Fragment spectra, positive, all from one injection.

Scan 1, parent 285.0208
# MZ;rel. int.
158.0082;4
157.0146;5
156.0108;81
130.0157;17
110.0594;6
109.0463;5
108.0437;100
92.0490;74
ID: Neutral formula C10H9ClN4O2S ([M+H]+); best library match Sulfachloropyridazine, SMILES Nc1ccc(S(=O)(=O)Nc2ccc(Cl)nn2)cc1. Compound class: Benzenoids / Benzene and substituted derivatives. RT = 2.8 min.
Fragment ions: 156.0108 = C6H6NO2S+ (loss of C4H4ClN3) | 130.0157 = C4H5ClN3+ (loss of C6H5NO2S) | 110.0594 = C6H8NO+ (loss of C4H2ClN3OS) | 108.0437 = C6H6NO+ (loss of C4H4ClN3OS) | 92.0490 = C6H6N+ (loss of C4H4ClN3O2S)

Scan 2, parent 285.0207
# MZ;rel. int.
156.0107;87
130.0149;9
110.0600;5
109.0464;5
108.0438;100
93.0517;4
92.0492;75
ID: C10H9ClN4O2S, seen as [M+H]+. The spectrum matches Sulfachloropyridazine, Nc1ccc(S(=O)(=O)Nc2ccc(Cl)nn2)cc1 (MSI level 2). Compound class: Benzene and substituted derivatives. RT = 2.8 min.
Fragment ions: 156.0107 = C6H6NO2S+ (loss of C4H4ClN3) | 110.0600 = C6H8NO+ (loss of C4H2ClN3OS) | 108.0438 = C6H6NO+ (loss of C4H4ClN3OS) | 92.0492 = C6H6N+ (loss of C4H4ClN3O2S)

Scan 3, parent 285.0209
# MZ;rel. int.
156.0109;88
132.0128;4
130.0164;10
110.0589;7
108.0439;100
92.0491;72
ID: Level 2: Sulfachloropyridazine | C10H9ClN4O2S | [M+H]+ | c1(S(=O)(=O)Nc2ccc(Cl)nn2)ccc(N)cc1. RT = 2.8 min.
Fragment ions: 156.0109 = C6H6NO2S+ (loss of C4H4ClN3) | 130.0164 = C4H5ClN3+ (loss of C6H5NO2S) | 110.0589 = C6H8NO+ (loss of C4H2ClN3OS) | 108.0439 = C6H6NO+ (loss of C4H4ClN3OS) | 92.0491 = C6H6N+ (loss of C4H4ClN3O2S)

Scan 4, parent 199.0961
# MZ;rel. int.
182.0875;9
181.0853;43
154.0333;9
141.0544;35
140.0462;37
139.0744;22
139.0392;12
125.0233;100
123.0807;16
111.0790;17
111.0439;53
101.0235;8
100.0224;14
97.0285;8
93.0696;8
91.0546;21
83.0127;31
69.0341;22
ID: The ion is C10H15O4+. RT = 2.6 min.
Fragment ions: 181.0853 = C10H13O3+ (loss of H2O) | 141.0544 = C7H9O3+ (loss of C3H6O) | 140.0462 = C7H8O3+• | 139.0744 = C8H11O2+ (loss of C2H4O2) | 139.0392 = C7H7O3+ (loss of C3H8O) | 125.0233 = C6H5O3+ (loss of C4H10O) | 111.0439 = C6H7O2+ (loss of C4H8O2) | 101.0235 = C4H5O3+ (loss of C6H10O) | 97.0285 = C5H5O2+ (loss of C5H10O2) | 93.0696 = C7H9+ (loss of C3H6O4) | 91.0546 = C7H7+ (loss of C3H8O4) | 83.0127 = C4H3O2+ (loss of C6H12O2) | 69.0341 = C4H5O+ (loss of C6H10O3)

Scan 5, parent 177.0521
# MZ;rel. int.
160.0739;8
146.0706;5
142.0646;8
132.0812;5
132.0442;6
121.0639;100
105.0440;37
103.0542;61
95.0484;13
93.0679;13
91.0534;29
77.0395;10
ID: C8H10NaO3+; most likely C8H10O3 as [M+Na]+. No structure assigned. Likely class: Pyrans. Another ion of the same compound would help confirm this. RT = 2.6 min.
Fragment ions: 103.0542 = C8H7+ (loss of H3NaO3) | 95.0484 = C6H7O+ (loss of C2H3NaO2) | 91.0534 = C7H7+ (loss of CH3NaO3)

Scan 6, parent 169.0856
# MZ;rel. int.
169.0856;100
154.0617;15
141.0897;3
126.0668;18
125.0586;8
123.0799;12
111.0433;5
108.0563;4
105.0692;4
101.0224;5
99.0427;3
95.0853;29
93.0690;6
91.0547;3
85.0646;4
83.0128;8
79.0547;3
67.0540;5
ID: The ion is C9H13O3+. RT = 3.1 min.
Fragment ions: 169.0856 = C9H13O3+ precursor | 154.0617 = C8H10O3+• | 141.0897 = C8H13O2+ (loss of CO) | 125.0586 = C7H9O2+ (loss of C2H4O) | 111.0433 = C6H7O2+ (loss of C3H6O) | 108.0563 = C7H8O+• | 105.0692 = C8H9+ (loss of CH2O2 + H2O) | 101.0224 = C4H5O3+ (loss of C5H8) | 99.0427 = C5H7O2+ (loss of C4H6O) | 95.0853 = C7H11+ (loss of C2H2O3) | 93.0690 = C7H9+ (loss of C2H4O3) | 91.0547 = C7H7+ (loss of C2H6O3) | 85.0646 = C5H9O+ (loss of C4H4O2) | 83.0128 = C4H3O2+ (loss of C5H10O) | 79.0547 = C6H7+ (loss of C3H6O3) | 67.0540 = C5H7+ (loss of C4H6O3)

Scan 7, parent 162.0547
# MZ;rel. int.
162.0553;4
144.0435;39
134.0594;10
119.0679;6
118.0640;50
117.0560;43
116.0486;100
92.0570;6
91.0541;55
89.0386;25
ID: Putatively Indole-3-carboxylic acid (C9H7NO2, [M+H]+): O=C(O)c1c[nH]c2ccccc12. Belongs to Organoheterocyclic compounds > Indoles and derivatives. RT = 2.9 min.
Fragment ions: 162.0553 = C9H8NO2+ precursor | 144.0435 = C9H6NO+ (loss of H2O) | 118.0640 = C8H8N+ (loss of CO2) | 117.0560 = C8H7N+• | 116.0486 = C8H6N+ (loss of CH2O2) | 91.0541 = C7H7+ (loss of C2HNO2) | 89.0386 = C7H5+ (loss of C2H3NO2)

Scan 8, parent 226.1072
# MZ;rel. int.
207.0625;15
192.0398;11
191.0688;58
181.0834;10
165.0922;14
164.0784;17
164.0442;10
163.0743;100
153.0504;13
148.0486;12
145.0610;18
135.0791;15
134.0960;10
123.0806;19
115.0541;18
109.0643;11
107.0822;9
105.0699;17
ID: The ion is C11H16NO4+. RT = 2.9 min.
Fragment ions: 191.0688 = C11H11O3+ (loss of H2O + NH3) | 163.0743 = C10H11O2+ (loss of CH5NO2) | 135.0791 = C9H11O+ (loss of C2H5NO3) | 134.0960 = C9H12N+ (loss of C2H4O4) | 115.0541 = C9H7+ (loss of C2H9NO4) | 109.0643 = C7H9O+ (loss of C4H7NO3) | 105.0699 = C8H9+ (loss of C3H7NO4)

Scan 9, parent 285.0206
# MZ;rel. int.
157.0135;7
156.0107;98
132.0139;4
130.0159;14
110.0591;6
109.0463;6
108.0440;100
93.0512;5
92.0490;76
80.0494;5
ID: Putatively Sulfachloropyridazine (C10H9ClN4O2S, [M+H]+): Nc1ccc(S(=O)(=O)Nc2ccc(Cl)nn2)cc1 Isomers are not excluded. RT = 2.7 min.
Fragment ions: 156.0107 = C6H6NO2S+ (loss of C4H4ClN3) | 130.0159 = C4H5ClN3+ (loss of C6H5NO2S) | 110.0591 = C6H8NO+ (loss of C4H2ClN3OS) | 108.0440 = C6H6NO+ (loss of C4H4ClN3OS) | 92.0490 = C6H6N+ (loss of C4H4ClN3O2S) | 80.0494 = C5H6N+

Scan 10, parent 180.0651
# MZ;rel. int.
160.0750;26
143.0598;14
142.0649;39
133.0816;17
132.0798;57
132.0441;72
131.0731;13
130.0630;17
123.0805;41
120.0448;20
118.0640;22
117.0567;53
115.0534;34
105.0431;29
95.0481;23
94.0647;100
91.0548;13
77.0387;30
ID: C9H10NO3+; most likely C9H9NO3 as [M+H]+. No structure assigned. RT = 2.1 min.
Chance of each structure for C9H9NO3 [M+H]+: 4-Acetamidobenzoic acid, CC(=O)Nc1ccc(C(=O)O)cc1 16% | none of these 84%
Fragment ions: 132.0441 = C8H6NO+ (loss of CH4O2) | 120.0448 = C7H6NO+ (loss of C2H4O2) | 118.0640 = C8H8N+ (loss of CH2O3) | 117.0567 = C8H7N+• | 95.0481 = C6H7O+ (loss of C3H3NO2) | 94.0647 = C6H8N+ (loss of C3H2O3) | 91.0548 = C7H7+ (loss of C2H3NO3) | 77.0387 = C6H5+ (loss of C3H5NO3)

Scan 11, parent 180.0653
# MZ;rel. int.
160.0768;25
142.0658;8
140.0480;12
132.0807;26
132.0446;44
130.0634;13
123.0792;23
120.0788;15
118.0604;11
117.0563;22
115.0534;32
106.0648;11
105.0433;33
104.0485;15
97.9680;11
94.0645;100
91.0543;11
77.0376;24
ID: C9H10NO3+; most likely C9H9NO3 as [M+H]+. No structure assigned. RT = 2.0 min.
Chance of each structure for C9H9NO3 [M+H]+: 4-Acetamidobenzoic acid, CC(=O)Nc1ccc(C(=O)O)cc1 35% | Adrenochrome, CN1CC(O)C2=CC(=O)C(=O)C=C21 19% | none of these 46%
Fragment ions: 132.0446 = C8H6NO+ (loss of CH4O2) | 117.0563 = C8H7N+• | 106.0648 = C7H8N+ (loss of C2H2O3) | 104.0485 = C7H6N+ (loss of C2H4O3) | 94.0645 = C6H8N+ (loss of C3H2O3) | 91.0543 = C7H7+ (loss of C2H3NO3) | 77.0376 = C6H5+ (loss of C3H5NO3)

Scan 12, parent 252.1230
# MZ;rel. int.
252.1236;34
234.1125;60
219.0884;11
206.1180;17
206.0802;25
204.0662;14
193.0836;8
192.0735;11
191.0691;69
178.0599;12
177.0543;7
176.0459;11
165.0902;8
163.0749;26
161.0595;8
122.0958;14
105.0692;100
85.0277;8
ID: C13H18NO4+; most likely C13H17NO4 as [M+H]+. No structure assigned. RT = 2.8 min.
Fragment ions: 252.1236 = C13H18NO4+ precursor | 234.1125 = C13H16NO3+ (loss of H2O) | 219.0884 = C12H13NO3+• | 206.0802 = C11H12NO3+ (loss of C2H6O) | 191.0691 = C11H11O3+ (loss of C2H7NO) | 177.0543 = C10H9O3+ (loss of C3H9NO) | 176.0459 = C10H8O3+• | 165.0902 = C10H13O2+ (loss of C3H5NO2) | 163.0749 = C10H11O2+ (loss of C3H7NO2) | 161.0595 = C10H9O2+ (loss of C3H9NO2) | 122.0958 = C8H12N+ (loss of C5H6O4) | 105.0692 = C8H9+ (loss of C5H9NO4) | 85.0277 = C4H5O2+ (loss of C9H13NO2)

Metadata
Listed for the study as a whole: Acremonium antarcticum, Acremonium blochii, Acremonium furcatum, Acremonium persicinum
Instrument: impact HD
Preparation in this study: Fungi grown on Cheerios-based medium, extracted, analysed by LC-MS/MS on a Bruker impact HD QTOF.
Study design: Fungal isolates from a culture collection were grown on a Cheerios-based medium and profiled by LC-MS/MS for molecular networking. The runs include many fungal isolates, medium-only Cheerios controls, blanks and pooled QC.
Medium: Cheerios-based medium
Method: LC-MS/MS, Bruker impact HD
Title: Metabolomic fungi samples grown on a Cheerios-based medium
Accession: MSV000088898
